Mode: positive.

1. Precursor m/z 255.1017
strong (>30%): 105.0336 [C7H5O+ benzoyl] 209.0964 [C15H13O+ (CH2O2 lost)]
medium (5-30%): 177.0549 [C10H9O3+ (piece *C(=O)c1cccc(C(C)C(=O)O)c1)] 194.0729 210.0998 255.1014 [C16H15O3+ (precursor)]
weak (<5%): 95.0492
Assignment: [M+H]+ of Ketoprofen (C16H14O3); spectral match. CC(C(=O)O)c1cccc(C(=O)c2ccccc2)c1. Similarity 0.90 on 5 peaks. RT = 270 s

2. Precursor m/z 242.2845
strong (>30%): 57.0704 [C4H9+ (C12H27N lost)] 242.2846 [C16H36N+ (precursor)]
medium (5-30%): 71.0859 [C5H11+ (C11H25N lost)] 85.1014 [C6H13+ (C10H23N lost)]
weak (<5%): 69.0703 [C5H9+ (C11H27N lost)] 81.0700 93.0701 95.0856 119.0856 161.0960
Assignment: The ion is C16H36N+. RT = 273 s

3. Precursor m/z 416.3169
strong (>30%): 76.0397 [C2H6NO2+] 323.2736 [C24H35+ (C2H7NO3 lost)]
medium (5-30%): 81.0702 [C6H9+] 85.0650 [C5H9O+] 95.0857 [C7H11+] 107.0856 [C8H11+] 135.1170 [C10H15+] 161.1326 [C12H17+] 341.2843 [C24H37O+ (C2H5NO2 lost)] 416.3174 [C26H42NO3+ (precursor)]
Assignment: The ion is C26H42NO3+. Likely class: Steroids and steroid derivatives. RT = 251 s

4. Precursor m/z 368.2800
strong (>30%): 85.0286 [C4H5O2+] 368.2807 [C21H38NO4+ (precursor)]
medium (5-30%): 60.0813 [C3H10N+] 69.0704 [C5H9+] 81.0702 [C6H9+] 133.1011 [C10H13+] 189.1635 [C14H21+ (C7H17NO4 lost)]
weak (<5%): 109.1013 [C8H13+] 123.1173 [C9H15+] 144.1022 [C7H14NO2+]
Assignment: CAR 14:2, C21H37NO4, [M+H]+; acylcarnitine by its class-specific fragments. RT = 280 s

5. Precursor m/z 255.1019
strong (>30%): 105.0337 [C7H5O+ (C9H10O2 lost)] 209.0964 [C15H13O+ (CH2O2 lost)]
medium (5-30%): 177.0548 [C10H9O3+ (C6H6 lost)] 195.1381 210.0999 255.1015 [C16H15O3+ (precursor)]
weak (<5%): 95.0492 95.0857 116.9860 194.0731
Assignment: [M+H]+ of C16H14O3. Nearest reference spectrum Ketoprofen, CC(C(=O)O)c1cccc(C(=O)c2ccccc2)c1; the fit is partial, so an isomer is as likely. Class: Benzene and substituted derivatives. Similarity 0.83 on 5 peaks. RT = 249 s

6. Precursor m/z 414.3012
strong (>30%): 76.0397 [C2H6NO2+] 321.2579 [C24H33+ (C2H7NO3 lost)] 339.2689 [C24H35O+ (C2H5NO2 lost)] 414.3009 [C26H40NO3+ (precursor)]
medium (5-30%): 107.0857 [C8H11+] 135.1170 [C10H15+] 147.1170 [C11H15+] 158.0815 [C7H12NO3+] 201.1640 [C15H21+] 215.1799 [C16H23+ (C10H17NO3 lost)]
Assignment: The ion is C26H40NO3+. Likely class: Steroids and steroid derivatives. RT = 244 s

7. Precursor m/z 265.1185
strong (>30%): 130.0501 [C5H8NO3+ (piece *C(CCC(N)=O)C(=O)O)]
medium (5-30%): 84.0446 [C4H6NO+ (C9H11NO3 lost)] 91.0544 [C7H7+ benzyl/tropylium] 129.0659 [C5H9N2O2+ (C8H8O2 lost)] 136.0759 [C8H10NO+ (piece *NC(=O)Cc1ccccc1)] 147.0766 [C5H11N2O3+ (piece *NC(CCC(N)=O)C(=O)O)]
weak (<5%): 83.0606 [C4H7N2+ (C9H10O4 lost)] 101.0712 [C4H9N2O+ (C9H8O3 lost)]
Assignment: Putatively Phenylacetylglutamine (C13H16N2O4, [M+H]+): NC(=O)CCC(NC(=O)Cc1ccccc1)C(=O)O Isomers are not excluded. RT = 285 s

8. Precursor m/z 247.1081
strong (>30%): 84.0446 [C4H6NO+ (C9H9NO2 lost)] 91.0544 [C7H7+ benzyl/tropylium] 129.0660 [C5H9N2O2+ (piece *NC1CCC(=O)NC1=O)]
medium (5-30%): 102.0550 124.0871 130.0502 130.0645 136.0759 [C8H10NO+ (piece *NC(=O)Cc1ccccc1)]
weak (<5%): 83.0608 [C4H7N2+ (C9H8O3 lost)] 247.1077 [C13H15N2O3+ (precursor)]
Assignment: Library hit: Antineoplaston A10; C13H14N2O3; [M+H]+; O=C1CCC(NC(=O)Cc2ccccc2)C(=O)N1. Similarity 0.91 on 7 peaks. RT = 282 s

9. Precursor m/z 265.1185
strong (>30%): 130.0500 [C5H8NO3+ (piece *C(CCC(N)=O)C(=O)O)]
medium (5-30%): 84.0446 [C4H6NO+ (C9H11NO3 lost)] 91.0544 [C7H7+ benzyl/tropylium] 129.0659 [C5H9N2O2+ (C8H8O2 lost)] 136.0759 [C8H10NO+ (piece *NC(=O)Cc1ccccc1)] 147.0765 [C5H11N2O3+ (piece *NC(CCC(N)=O)C(=O)O)]
weak (<5%): 83.0606 [C4H7N2+ (C9H10O4 lost)] 101.0711 [C4H9N2O+ (C9H8O3 lost)] 151.0755
Assignment: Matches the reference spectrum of Phenylacetylglutamine. Formula C13H16N2O4, ion [M+H]+, structure NC(=O)CCC(NC(=O)Cc1ccccc1)C(=O)O. RT = 274 s

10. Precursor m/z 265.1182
strong (>30%): 130.0501 [C5H8NO3+ (piece *C(CCC(N)=O)C(=O)O)]
medium (5-30%): 84.0447 [C4H6NO+ (C9H11NO3 lost)] 91.0544 [C7H7+ benzyl/tropylium] 129.0660 [C5H9N2O2+ (C8H8O2 lost)] 136.0759 [C8H10NO+ (piece *NC(=O)Cc1ccccc1)] 147.0767 [C5H11N2O3+ (piece *NC(CCC(N)=O)C(=O)O)]
weak (<5%): 83.0606 [C4H7N2+ (C9H10O4 lost)] 101.0711 [C4H9N2O+ (C9H8O3 lost)] 233.1310
Assignment: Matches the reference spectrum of Phenylacetylglutamine. Formula C13H16N2O4, ion [M+H]+, structure NC(=O)CCC(NC(=O)Cc1ccccc1)C(=O)O. RT = 263 s

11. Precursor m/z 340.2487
strong (>30%): 58.0657 [C3H8N+] 59.0735 85.0286 [C4H5O2+] 340.2488 [C19H34NO4+ (precursor)]
medium (5-30%): 60.0813 [C3H10N+] 81.0702 [C6H9+] 95.0856 [C7H11+] 144.1020 [C7H14NO2+ (C12H20O2 lost)] 179.1433 [C12H19O+ (C7H15NO3 lost)] 281.1746 [C16H25O4+ (C3H9N lost)]
Assignment: [M+H]+ of CAR 12:2, C19H33NO4 (rule-based lipid annotation). RT = 249 s

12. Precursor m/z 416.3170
strong (>30%): 76.0397 [C2H6NO2+] 323.2734 [C24H35+ (C2H7NO3 lost)]
medium (5-30%): 81.0701 [C6H9+] 85.0650 [C5H9O+] 95.0857 [C7H11+] 109.1012 [C8H13+] 179.1434 [C12H19O+] 213.1639 [C16H21+] 341.2860 [C24H37O+ (C2H5NO2 lost)] 416.3167 [C26H42NO3+ (precursor)]
Assignment: The ion is C26H42NO3+. Likely class: Steroids and steroid derivatives. RT = 273 s

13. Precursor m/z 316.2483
strong (>30%): 85.0286 [C4H5O2+] 316.2484 [C17H34NO4+ (precursor)]
medium (5-30%): 60.0813 [C3H10N+] 81.0701 [C6H9+] 95.0856 [C7H11+] 99.0442 [C5H7O2+] 109.1014 [C8H13+] 223.1698 [C14H23O2+ (C3H11NO2 lost)] 257.1753 [C14H25O4+ (C3H9N lost)] 299.2356
Assignment: Level 3: CAR 10:0 | C17H33NO4 | [M+H]+. RT = 241 s

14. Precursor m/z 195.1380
strong (>30%): 79.0546 [C6H7+ (C6H12O2 lost)] 93.0701 [C7H9+ (C5H10O2 lost)] 107.0857 [C8H11+ (C4H8O2 lost)] 113.9639 121.0285 131.9745 135.0443 135.1170 [C10H15+ (C2H4O2 lost)] 150.0077
medium (5-30%): 177.1275 [C12H17O+ (H2O lost)]
Assignment: The ion is C12H19O2+. RT = 265 s

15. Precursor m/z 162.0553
strong (>30%): 105.0337 [C7H5O+ (C2H3NO lost)] 162.0552 [C9H8NO2+ (precursor)]
medium (5-30%): 118.0652 [C8H8N+ (CO2 lost)] 134.0601 [C8H8NO+ (CO lost)] 144.0446 [C9H6NO+ (H2O lost)]
weak (<5%): 106.0370 122.0603 139.9824
Assignment: The ion is C9H8NO2+. RT = 285 s

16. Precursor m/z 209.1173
strong (>30%): 139.0391 [C7H7O3+ (C5H10 lost)] 153.0549 [C8H9O3+ (C4H8 lost)] 209.1175 [C12H17O3+ (precursor)]
medium (5-30%): 57.0705 [C4H9+ (C8H8O3 lost)] 84.9599 135.0442 [C8H7O2+ (C4H10O lost)]
weak (<5%): 121.0286 [C7H5O2+ (C5H12O lost)] 143.9971 149.0599 [C9H9O2+ (C3H8O lost)] 191.1066 [C12H15O2+ (H2O lost)]
Assignment: The ion is C12H17O3+. RT = 231 s

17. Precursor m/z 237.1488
strong (>30%): 81.0701 [C6H9+ (C8H12O3 lost)] 95.0857 [C7H11+ (C7H10O3 lost)] 107.0858 [C8H11+ (C6H10O3 lost)] 121.1013 [C9H13+ (C5H8O3 lost)] 135.0806 [C9H11O+ (C5H10O2 lost)] 150.0077 181.0863 [C10H13O3+ (C4H8 lost)] 191.1433 [C13H19O+ (CH2O2 lost)] 219.1384 [C14H19O2+ (H2O lost)] 237.1486 [C14H21O3+ (precursor)]
Assignment: The ion is C14H21O3+. RT = 247 s

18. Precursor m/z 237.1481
strong (>30%): 150.0076 195.1381 [C12H19O2+ (C2H2O lost)] 237.1487 [C14H21O3+ (precursor)]
medium (5-30%): 91.0544 [C7H7+ (C7H14O3 lost)] 95.0856 [C7H11+ (C7H10O3 lost)] 107.0857 [C8H11+ (C6H10O3 lost)] 135.0805 [C9H11O+ (C5H10O2 lost)] 168.0182 191.1433 [C13H19O+ (CH2O2 lost)] 219.1378 [C14H19O2+ (H2O lost)]
Assignment: The ion is C14H21O3+. RT = 262 s

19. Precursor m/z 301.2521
strong (>30%): 283.2420 [C21H31+ (H2O lost)] 301.2525 [C21H33O+ (precursor)]
medium (5-30%): 81.0702 [C6H9+] 95.0857 [C7H11+] 107.0856 [C8H11+ (C13H22O lost)] 135.1169 [C10H15+ (C11H18O lost)] 147.1171 [C11H15+ (C10H18O lost)] 161.1327 [C12H17+ (C9H16O lost)] 173.1328 [C13H17+ (C8H16O lost)] 201.1639 [C15H21+ (C6H12O lost)]
Assignment: The ion is C21H33O+. Likely class: Steroids and steroid derivatives. RT = 277 s

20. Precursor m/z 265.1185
strong (>30%): 130.0501 [C5H8NO3+ (piece *C(CCC(N)=O)C(=O)O)]
medium (5-30%): 84.0446 [C4H6NO+ (C9H11NO3 lost)] 91.0544 [C7H7+ benzyl/tropylium] 129.0659 [C5H9N2O2+ (C8H8O2 lost)] 136.0759 [C8H10NO+ (piece *NC(=O)Cc1ccccc1)] 147.0766 [C5H11N2O3+ (piece *NC(CCC(N)=O)C(=O)O)]
weak (<5%): 83.0606 [C4H7N2+ (C9H10O4 lost)] 101.0710 [C4H9N2O+ (C9H8O3 lost)] 151.0756 189.0915
Assignment: Putatively Phenylacetylglutamine (C13H16N2O4, [M+H]+): NC(=O)CCC(NC(=O)Cc1ccccc1)C(=O)O. Class: Organic acids and derivatives > Carboxylic acids and derivatives. RT = 253 s

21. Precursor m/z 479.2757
strong (>30%): 123.0554 [C6H7N2O+] 255.0978 [C11H15N2O5+] 286.2164 [C19H28NO+ (C6H11NO6 lost)] 330.2064 [C20H28NO3+ (C5H11NO4 lost)] 347.2336 [C20H31N2O3+ (C5H8O4 lost)] 418.2593 [C24H36NO5+ (CH3NO2 lost)]
medium (5-30%): 302.2110 [C19H28NO2+ (C6H11NO5 lost)] 304.2262 [C19H30NO2+ (C6H9NO5 lost)] 462.2489 [C25H36NO7+ (NH3 lost)] 479.2747 [C25H39N2O7+ (precursor)]
Assignment: The ion is C25H39N2O7+. RT = 247 s

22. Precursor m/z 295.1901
strong (>30%): 161.0963 [C11H13O+ (C6H14O3 lost)] 217.1592 [C15H21O+ (C2H6O3 lost)] 231.1743 [C16H23O+ (CH2O2 + H2O lost)] 259.1693 [C17H23O2+ (2 H2O lost)] 277.1796 [C17H25O3+ (H2O lost)]
medium (5-30%): 95.0857 [C7H11+] 105.0702 [C8H9+ (C9H18O4 lost)] 133.1011 [C10H13+ (C7H14O4 lost)] 175.1120 [C12H15O+ (C5H12O3 lost)] 235.1694 [C15H23O2+ (C2H4O2 lost)]
Assignment: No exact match. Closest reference: PGB1, CCCCCC(O)C=CC1=C(CCCCCCC(=O)O)C(=O)CC1 ([M+H]+ 337.2373), shifted by -42.0470 (-C3H6). Ion C17H27O4+, neutral C17H26O4. The scaffold is a hypothesis. RT = 261 s

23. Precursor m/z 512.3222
strong (>30%): 283.2420 [C21H31+] 301.2523 [C21H33O+]
medium (5-30%): 135.1170 [C10H15+] 141.0184 [C6H5O4+] 147.1169 [C11H15+] 187.1483 [C14H19+] 201.1640 [C15H21+] 257.2267 [C19H29+] 284.2450 302.2559
Assignment: C27H46NO8+; most likely C27H42O8 as [M+NH4]+. No structure assigned. Likely class: Steroids and steroid derivatives. RT = 276 s.
Possible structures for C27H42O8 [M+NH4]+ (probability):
  19% CC(=O)C1CCC2C3CCC4CC(OC5OC(C(=O)O)C(O)C(O)C5O)CCC4(C)C3CCC12C (in silico)
  81% something else

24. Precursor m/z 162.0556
strong (>30%): 105.0337 [C7H5O+ (C2H3NO lost)] 162.0553 [C9H8NO2+ (precursor)]
medium (5-30%): 118.0653 [C8H8N+ (CO2 lost)] 134.0603 [C8H8NO+ (CO lost)] 144.0448 [C9H6NO+ (H2O lost)]
weak (<5%): 84.9600 106.0370 139.9823
Assignment: The ion is C9H8NO2+. RT = 264 s.
Possible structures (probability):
  14% 2-phenyloxazol-5(4H)-one, O=C1CN=C(c2ccccc2)O1 as [M+H]+
  5% Hippuric acid, O=C(O)CNC(=O)c1ccccc1 as [M+H-H2O]+
  81% something else

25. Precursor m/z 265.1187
strong (>30%): 130.0501 [C5H8NO3+ (C8H9NO lost)]
medium (5-30%): 84.0446 [C4H6NO+ (C9H11NO3 lost)] 91.0544 [C7H7+ (C6H10N2O4 lost)] 129.0659 [C5H9N2O2+ (C8H8O2 lost)] 136.0759 [C8H10NO+ (C5H7NO3 lost)] 147.0766 [C5H11N2O3+ (C8H6O lost)] 223.1167 232.1223 241.1274 247.1695
Assignment: Tentative: Phenylacetylglutamine (C13H16N2O4, [M+H]+), NC(=O)CCC(NC(=O)Cc1ccccc1)C(=O)O, or a close isomer. (Organic acids and derivatives > Carboxylic acids and derivatives). RT = 242 s

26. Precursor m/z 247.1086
strong (>30%): 84.0447 [C4H6NO+ (C9H9NO2 lost)] 91.0544 [C7H7+ benzyl/tropylium] 129.0660 [C5H9N2O2+ (piece *NC1CCC(=O)NC1=O)] 136.0760 [C8H10NO+ (piece *NC(=O)Cc1ccccc1)]
medium (5-30%): 102.0551 124.0871 130.0503 130.0648 187.1482
weak (<5%): 83.0606 [C4H7N2+ (C9H8O3 lost)]
Assignment: Neutral formula C13H14N2O3 ([M+H]+); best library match Antineoplaston A10, SMILES O=C1CCC(NC(=O)Cc2ccccc2)C(=O)N1. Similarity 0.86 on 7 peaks. RT = 260 s

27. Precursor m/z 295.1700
strong (>30%): 91.0544 [C7H7+] 105.0336 [C7H5O+ (C13H18O lost)] 117.0702 [C9H9+ (C11H14O2 lost)] 129.0699 [C10H9+ (C10H14O2 lost)] 131.0857 [C10H11+ (C10H12O2 lost)]
medium (5-30%): 85.0285 [C4H5O2+] 133.0650 [C9H9O+ (C11H14O lost)] 143.0856 [C11H11+ (C9H12O2 lost)] 209.0963 [C15H13O+ (C5H10O lost)] 221.1177
Assignment: The ion is C20H23O2+. RT = 287 s

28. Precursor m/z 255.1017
strong (>30%): 105.0337 [C7H5O+ benzoyl] 209.0965 [C15H13O+ (CH2O2 lost)]
medium (5-30%): 123.0555 177.0549 [C10H9O3+ (piece *C(=O)c1cccc(C(C)C(=O)O)c1)] 194.0728 210.0993 255.1014 [C16H15O3+ (precursor)]
weak (<5%): 81.0702 95.0494
Assignment: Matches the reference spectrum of Ketoprofen. Formula C16H14O3, ion [M+H]+, structure C(C)(C(=O)O)c1cccc(C(=O)c2ccccc2)c1. Compound class: Benzene and substituted derivatives. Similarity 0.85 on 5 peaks. RT = 260 s

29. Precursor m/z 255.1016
strong (>30%): 105.0336 [C7H5O+ benzoyl] 209.0964 [C15H13O+ (CH2O2 lost)]
medium (5-30%): 177.0547 [C10H9O3+ (piece *C(=O)c1cccc(C(C)C(=O)O)c1)] 194.0730 210.0997 255.1014 [C16H15O3+ (precursor)]
Assignment: [M+H]+, C16H14O3, CC(C(=O)O)c1cccc(C(=O)c2ccccc2)c1, Ketoprofen [level 2]. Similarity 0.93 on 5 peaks. RT = 281 s

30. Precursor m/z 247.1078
strong (>30%): 84.0447 [C4H6NO+ (C9H9NO2 lost)] 91.0544 [C7H7+ benzyl/tropylium] 129.0660 [C5H9N2O2+ (piece *NC1CCC(=O)NC1=O)] 136.0760 [C8H10NO+ (piece *NC(=O)Cc1ccccc1)]
medium (5-30%): 124.0871 130.0505 130.0649
weak (<5%): 83.0606 [C4H7N2+ (C9H8O3 lost)] 102.0550 247.1077 [C13H15N2O3+ (precursor)]
Assignment: C13H14N2O3, seen as [M+H]+. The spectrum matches Antineoplaston A10, O=C1CCC(NC(=O)Cc2ccccc2)C(=O)N1 (MSI level 2). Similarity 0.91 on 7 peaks. RT = 271 s

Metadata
Organism or sample type: Homo sapiens
Acquired on: Q Exactive
Study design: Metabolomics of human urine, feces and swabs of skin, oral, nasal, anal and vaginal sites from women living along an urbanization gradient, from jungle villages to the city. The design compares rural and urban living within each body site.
Extract: methanol
Clinical group: healthy
Method: C18 positive ESI, Q Exactive
Material: urine
Data set: Amerindians UrbanizationGradient
MassIVE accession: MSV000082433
